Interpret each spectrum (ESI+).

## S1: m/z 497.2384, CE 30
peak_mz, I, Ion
199.148, 15, C15H19+
227.143, 25, C16H19O+
239.179, 19, C18H23+
257.190, 100, C18H25O+
277.073, 65, 
285.184, 51, C19H25O2+
303.196, 40, C19H27O3+
305.066, 25, 
321.167, 47, 
321.203, 31, 
Annotation?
The ion is C25H37O10+. Another ion of the same compound would help confirm this. (p = 0.97).

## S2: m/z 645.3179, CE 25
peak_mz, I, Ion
168.102, 6, C9H14NO2+
182.118, 100, C10H16NO2+
316.155, 8, C18H22NO4+
645.318, 17, C37H45N2O8+ (precursor)
Annotation?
The ion is C37H45N2O8+. (p = 0.95).

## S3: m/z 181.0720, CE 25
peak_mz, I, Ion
106.037, 7, 
111.968, 4, 
116.972, 7, 
116.997, 4, 
124.051, 19, C5H6N3O+ (C2H3NO lost)
137.082, 6, C6H9N4+ (CO2 lost)
138.066, 5, C6H8N3O+ (HNCO lost)
142.061, 9, C5H8N3O2+ (C2HN lost)
157.993, 5, 
181.072, 100, C7H9N4O2+ (precursor)
Which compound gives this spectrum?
C7H9N4O2+; most likely C7H8N4O2 as [M+H]+. No structure assigned. (p = 0.97).

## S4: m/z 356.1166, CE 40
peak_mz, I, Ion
85.029, 14, C4H5O2+
86.097, 28, C5H12N+
112.076, 11, C6H10NO+
123.044, 38, C7H7O2+
128.107, 5, C7H14NO+
138.092, 23, C8H12NO+
149.060, 8, C9H9O2+
153.115, 11, 
154.123, 10, C9H16NO+
276.160, 100, C16H22NO3+ (SO3 lost)
What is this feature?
C16H22NO6S+; most likely C16H21NO6S as [M+H]+. No structure assigned. Likely class: Organic sulfuric acids and derivatives. (p = 0.96).

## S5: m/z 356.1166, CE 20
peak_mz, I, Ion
276.160, 100, C16H22NO3+ (SO3 lost)
356.117, 23, C16H22NO6S+ (precursor)
What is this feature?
The ion is C16H22NO6S+. (p = 0.94).

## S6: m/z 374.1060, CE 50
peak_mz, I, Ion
85.029, 5, C4H5O2+
107.049, 7, C7H7O+
109.011, 6, C6H5S+
117.058, 8, 
136.022, 53, C7H6NS+
148.022, 9, C8H6NS+
150.037, 28, C8H8NS+
178.032, 29, C9H8NOS+
180.048, 100, C9H10NOS+
296.074, 6, C17H14NO2S+ (C2H6O3 lost)
Which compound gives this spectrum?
C19H20NO5S+; most likely C19H19NO5S as [M+H]+. No structure assigned. Likely class: Benzothiazepines. (p = 0.98).
Chance of each structure for C19H19NO5S [M+H]+: CC(=O)OC1C(=O)N(CCO)c2ccccc2SC1c1ccc(O)cc1 (in silico) 0.17 | not listed 0.83

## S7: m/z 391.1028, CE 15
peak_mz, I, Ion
215.070, 100, C13H11O3+
311.139, 7, 
391.098, 19, 
Annotation?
Formula only (level 4): ion C19H19O9+; adduct uncertain.

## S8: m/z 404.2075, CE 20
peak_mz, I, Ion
167.086, 100, C13H11+
193.122, 22, C12H17O2+
256.170, 47, C17H22NO+
334.132, 10, 
344.117, 4, 
345.094, 5, 
362.128, 5, 
404.206, 9, C22H30NO6+ (precursor)
What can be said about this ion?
Best formula C22H29NO6 as [M+H]+; not identified further.

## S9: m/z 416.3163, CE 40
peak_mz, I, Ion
81.070, 1, C6H9+
85.029, 3, C4H5O2+
98.097, 1, C6H12N+
148.004, 1, 
159.117, 1, C12H15+
416.316, 100, C26H42NO3+ (precursor)
Which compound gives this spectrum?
The ion is C26H42NO3+. (p = 0.99).

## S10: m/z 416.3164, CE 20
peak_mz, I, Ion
89.060, 1, 
133.086, 1, 
239.164, 1, C14H23O3+
240.168, 1, 
411.206, 1, 
416.316, 100, C26H42NO3+ (precursor)
Annotation?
The ion is C26H42NO3+. (p = 0.92).

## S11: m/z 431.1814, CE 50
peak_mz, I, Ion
55.054, 21, C4H7+
83.086, 17, C6H11+
126.091, 10, C7H12NO+
174.091, 28, C11H12NO+
218.081, 18, C12H12NO3+
220.097, 9, C12H14NO3+
234.076, 7, C12H12NO4+
246.076, 100, C13H12NO4+
260.092, 10, C14H14NO4+
306.097, 29, C15H16NO6+
Which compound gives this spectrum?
The ion is C22H27N2O7+. (p = 0.96).

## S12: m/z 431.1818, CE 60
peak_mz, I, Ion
55.054, 50, C4H7+
83.086, 23, C6H11+
132.081, 20, C9H10N+
133.089, 21, C9H11N+•
146.097, 29, C10H12N+
160.076, 14, C10H10NO+
174.092, 72, C11H12NO+
200.071, 12, C12H10NO2+
218.081, 36, C12H12NO3+
246.076, 100, C13H12NO4+
Which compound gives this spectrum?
The ion is C22H27N2O7+. (p = 0.96).

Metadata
Study organism: Homo sapiens
Study: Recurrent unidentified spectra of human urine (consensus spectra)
